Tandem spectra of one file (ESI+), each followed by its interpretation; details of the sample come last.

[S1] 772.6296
252.2677	6	C17H34N+
264.2679	21	C18H34N+
282.2789	4
328.3200	4	C20H42NO2+
562.5541	15	C37H72NO2+
574.5530	53	C38H72NO2+ (loss of C6H14O7)
576.5686	10	C38H74NO2+ (loss of C6H12O7)
592.5640	76	C38H74NO3+ (loss of C6H12O6)
610.5756	11	C38H76NO4+ (loss of C6H10O5)
752.2087	2
754.6161	100	C44H84NO8+ (loss of H2O)
772.6257	31	precursor
-> The ion is C44H86NO9+. Class: Fatty Acyls. (p = 1.00). Retention 432 s.

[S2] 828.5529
184.0752	1	C12H10NO+
623.4961	1
629.5505	1	C41H73O4+ (loss of C5H7NNaO4P)
643.5612	1
645.4850	11
648.6296	1
769.4736	14	C43H71NaO8P+ (loss of C3H9N)
825.9227	1
828.5524	100	precursor
-> Likely formula C46H80NO8P ([M+Na]+, ion C46H80NNaO8P+). Class: Glycerophospholipids. (p = 0.92). Retention 365 s.

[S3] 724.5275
337.2728	29	C21H37O3+
339.2855	2
361.2654	2
363.2720	2
364.2633	1	C25H34NO+
386.2500	1
388.2656	12
460.2810	2	C23H43NO6P+
583.5067	14	C39H67O3+ (loss of C2H8NO4P)
668.3528	1
706.5016	1
706.5532	2
707.5490	2
724.5244	100	precursor
-> The ion is C41H75NO7P+. Class: Glycerophospholipids. (p = 0.98). Retention 381 s.

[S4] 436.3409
71.0858	2
113.1326	2
149.0232	42	C8H5O3+
167.0333	7	C8H7O4+
261.0589	2
261.1460	3
279.1596	9	C16H23O4+ (loss of C10H23N)
377.1334	2
391.2845	59	C24H39O4+ (loss of C2H7N)
419.3194	4
436.3402	100	precursor
-> Likely formula C26H42O4 ([M+NH4]+, ion C26H46NO4+). Class: Benzene and substituted derivatives. (p = 0.94). Retention 321 s.

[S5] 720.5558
184.0729	34	C5H15NO4P+
285.2424	32	C17H33O3+
313.2739	35	C19H37O3+
523.4714	66	C33H63O4+ (loss of C6H16NO4P)
541.4825	18	C33H65O5+ (loss of C6H14NO3P)
579.5295	2
703.5319	4
718.2579	2
720.5530	100	precursor
-> phosphatidylcholine; PC 31:0; C39H78NO8P; [M+H]+. Retention 389 s.

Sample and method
Sample origin: Mus musculus
Study design: Male C57BL6 mice were fed control or high-fat diet, some given streptozotocin, and some switched back from high-fat to control chow (diet reversal). Plasma, sciatic nerve and dorsal root ganglia were collected at 16 or 24 weeks of age to study effects on neuropathy by lipidomics.
Sample: time: 24 weeks of age; material: sciatic nerve; treatment: high-fat diet plus streptozotocin; strain: C57BL/6
Study: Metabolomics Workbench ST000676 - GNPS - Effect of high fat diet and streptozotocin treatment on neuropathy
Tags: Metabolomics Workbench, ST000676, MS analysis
